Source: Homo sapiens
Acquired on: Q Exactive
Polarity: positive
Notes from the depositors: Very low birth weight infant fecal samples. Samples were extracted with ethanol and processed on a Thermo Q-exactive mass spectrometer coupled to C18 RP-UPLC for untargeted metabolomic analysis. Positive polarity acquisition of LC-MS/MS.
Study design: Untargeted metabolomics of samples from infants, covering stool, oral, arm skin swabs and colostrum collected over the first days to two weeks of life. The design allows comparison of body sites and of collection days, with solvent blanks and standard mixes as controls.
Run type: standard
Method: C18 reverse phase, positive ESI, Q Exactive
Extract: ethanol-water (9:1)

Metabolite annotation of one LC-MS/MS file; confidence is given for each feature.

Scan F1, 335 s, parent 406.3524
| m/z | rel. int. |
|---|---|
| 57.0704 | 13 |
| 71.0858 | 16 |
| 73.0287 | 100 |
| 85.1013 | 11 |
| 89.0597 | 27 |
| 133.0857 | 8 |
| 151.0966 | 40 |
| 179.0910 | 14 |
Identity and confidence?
C22H48NO5+; most likely C22H44O5 as [M+NH4]+. No structure assigned.
Annotated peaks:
  179.0910 C7H15O5+
  151.0966 C6H15O4+
  85.1013 C6H13+
  73.0287 C3H5O2+
  71.0858 C5H11+
  57.0704 C4H9+
Ranked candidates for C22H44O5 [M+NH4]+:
  CCCCCCCCCCCCCCCOCCOCCOCCOC=O (in silico) 16%
  none of these 84%

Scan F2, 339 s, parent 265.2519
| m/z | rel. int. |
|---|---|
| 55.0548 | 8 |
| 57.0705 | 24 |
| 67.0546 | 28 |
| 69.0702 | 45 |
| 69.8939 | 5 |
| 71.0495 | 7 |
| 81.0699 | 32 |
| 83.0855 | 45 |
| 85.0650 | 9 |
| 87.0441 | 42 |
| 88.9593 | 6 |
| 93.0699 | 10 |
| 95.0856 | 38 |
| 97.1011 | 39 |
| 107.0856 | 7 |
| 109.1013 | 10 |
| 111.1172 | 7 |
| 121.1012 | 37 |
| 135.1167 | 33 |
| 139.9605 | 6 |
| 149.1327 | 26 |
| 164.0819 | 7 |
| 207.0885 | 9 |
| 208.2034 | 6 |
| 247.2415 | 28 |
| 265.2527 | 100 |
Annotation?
The ion is C18H33O+. Class: Fatty Acyls.
Annotated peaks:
  265.2527 C18H33O+ (precursor)
  247.2415 C18H31+
  149.1327 C11H17+
  135.1167 C10H15+
  121.1012 C9H13+
  111.1172 C8H15+
  109.1013 C8H13+
  107.0856 C8H11+
  97.1011 C7H13+
  95.0856 C7H11+
  93.0699 C7H9+
  85.0650 C5H9O+
  83.0855 C6H11+
  81.0699 C6H9+
  71.0495 C4H7O+
  69.0702 C5H9+
  67.0546 C5H7+
  57.0705 C4H9+
  55.0548 C4H7+

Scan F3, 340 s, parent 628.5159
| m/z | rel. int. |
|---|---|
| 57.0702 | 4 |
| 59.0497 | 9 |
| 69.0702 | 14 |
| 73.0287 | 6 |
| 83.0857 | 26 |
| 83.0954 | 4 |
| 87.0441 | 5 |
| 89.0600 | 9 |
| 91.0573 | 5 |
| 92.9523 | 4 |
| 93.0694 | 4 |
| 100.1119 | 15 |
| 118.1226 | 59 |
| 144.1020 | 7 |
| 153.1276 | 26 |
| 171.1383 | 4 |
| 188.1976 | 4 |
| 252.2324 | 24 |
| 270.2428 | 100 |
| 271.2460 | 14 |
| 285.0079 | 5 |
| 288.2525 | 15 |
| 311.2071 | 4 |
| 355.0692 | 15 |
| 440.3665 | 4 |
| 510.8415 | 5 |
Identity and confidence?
C36H70NO7+; most likely C36H69NO7 as [M+H]+. No structure assigned.
Annotated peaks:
  288.2525 C16H34NO3+
  270.2428 C16H32NO2+
  252.2324 C16H30NO+
  153.1276 C10H17O+
  144.1020 C7H14NO2+
  118.1226 C6H16NO+
  100.1119 C6H14N+
  93.0694 C7H9+
  87.0441 C4H7O2+
  83.0857 C6H11+
  73.0287 C3H5O2+
  69.0702 C5H9+
  59.0497 C3H7O+
Ranked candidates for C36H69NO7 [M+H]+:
  CCCCCCCC(O)CC(=O)OC(CCCCCCC)CC(=O)OC(CCCCCCC)CC(=O)NC(CO)CC(C)C (in silico) 16%
  none of these 84%

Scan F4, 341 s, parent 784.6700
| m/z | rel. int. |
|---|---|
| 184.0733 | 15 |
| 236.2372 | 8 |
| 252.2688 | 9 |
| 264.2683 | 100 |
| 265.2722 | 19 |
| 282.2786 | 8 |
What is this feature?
Head-group and chain ions give hexosylceramide: HexCer 18:1;O2/22:0, C46H89NO8, [M+H]+.
Annotated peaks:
  282.2786 C18H36NO+
  264.2683 C18H34N+
  252.2688 C17H34N+
  236.2372 C16H30N+

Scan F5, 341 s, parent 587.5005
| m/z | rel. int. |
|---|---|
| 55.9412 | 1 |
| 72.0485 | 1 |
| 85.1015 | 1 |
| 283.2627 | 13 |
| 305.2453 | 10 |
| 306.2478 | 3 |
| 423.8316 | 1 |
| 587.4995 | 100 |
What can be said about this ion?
The ion is C36H68NaO4+.
Annotated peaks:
  587.4995 C36H68NaO4+ (precursor)
  283.2627 C18H35O2+
  85.1015 C6H13+

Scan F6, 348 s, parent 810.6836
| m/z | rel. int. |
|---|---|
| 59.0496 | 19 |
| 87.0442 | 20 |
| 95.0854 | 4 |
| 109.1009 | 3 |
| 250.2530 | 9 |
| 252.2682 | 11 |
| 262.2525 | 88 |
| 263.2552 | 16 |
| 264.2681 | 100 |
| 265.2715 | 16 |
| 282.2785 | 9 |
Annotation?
Lipid: HexCer 42:2;O2 (C48H91NO8, [M+H]+).
Annotated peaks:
  282.2785 C18H36NO+
  264.2681 C18H34N+
  262.2525 C18H32N+
  252.2682 C17H34N+
  250.2530 C17H32N+
  87.0442 C4H7O2+
  59.0496 C3H7O+

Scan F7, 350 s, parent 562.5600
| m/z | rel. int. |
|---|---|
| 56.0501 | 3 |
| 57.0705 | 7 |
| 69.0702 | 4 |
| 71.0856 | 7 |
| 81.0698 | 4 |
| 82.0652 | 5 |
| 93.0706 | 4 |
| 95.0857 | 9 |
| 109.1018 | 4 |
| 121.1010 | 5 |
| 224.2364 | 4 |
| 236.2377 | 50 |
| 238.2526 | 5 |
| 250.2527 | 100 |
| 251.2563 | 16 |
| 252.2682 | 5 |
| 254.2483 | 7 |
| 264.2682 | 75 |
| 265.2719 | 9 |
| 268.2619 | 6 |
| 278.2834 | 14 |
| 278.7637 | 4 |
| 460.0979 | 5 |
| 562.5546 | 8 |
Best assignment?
C37H72NO2+; most likely C37H73NO3 as [M+H-H2O]+. No structure assigned.
Annotated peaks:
  562.5546 C37H72NO2+ (precursor)
  278.2834 C19H36N+
  268.2619 C17H34NO+
  264.2682 C18H34N+
  254.2483 C16H32NO+
  252.2682 C17H34N+
  250.2527 C17H32N+
  238.2526 C16H32N+
  236.2377 C16H30N+
  224.2364 C15H30N+
  121.1010 C9H13+
  109.1018 C8H13+
  95.0857 C7H11+
  82.0652 C5H8N+
  71.0856 C5H11+
  69.0702 C5H9+
  57.0705 C4H9+

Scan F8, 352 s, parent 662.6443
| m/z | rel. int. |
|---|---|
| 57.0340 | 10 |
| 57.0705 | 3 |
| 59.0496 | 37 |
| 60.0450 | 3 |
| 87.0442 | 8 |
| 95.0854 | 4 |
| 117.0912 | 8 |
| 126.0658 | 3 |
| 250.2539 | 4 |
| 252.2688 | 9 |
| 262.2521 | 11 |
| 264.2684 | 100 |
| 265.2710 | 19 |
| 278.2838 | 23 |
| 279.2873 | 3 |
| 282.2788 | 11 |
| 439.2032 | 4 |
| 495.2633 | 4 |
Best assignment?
Fragments are those of a ceramide. Mass fits Cer 18:1;O2/25:1, C43H83NO3, as [M+H]+.
Annotated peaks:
  282.2788 C18H36NO+
  278.2838 C19H36N+
  264.2684 C18H34N+
  262.2521 C18H32N+
  252.2688 C17H34N+
  117.0912 C6H13O2+
  87.0442 C4H7O2+
  59.0496 C3H7O+
  57.0340 C3H5O+
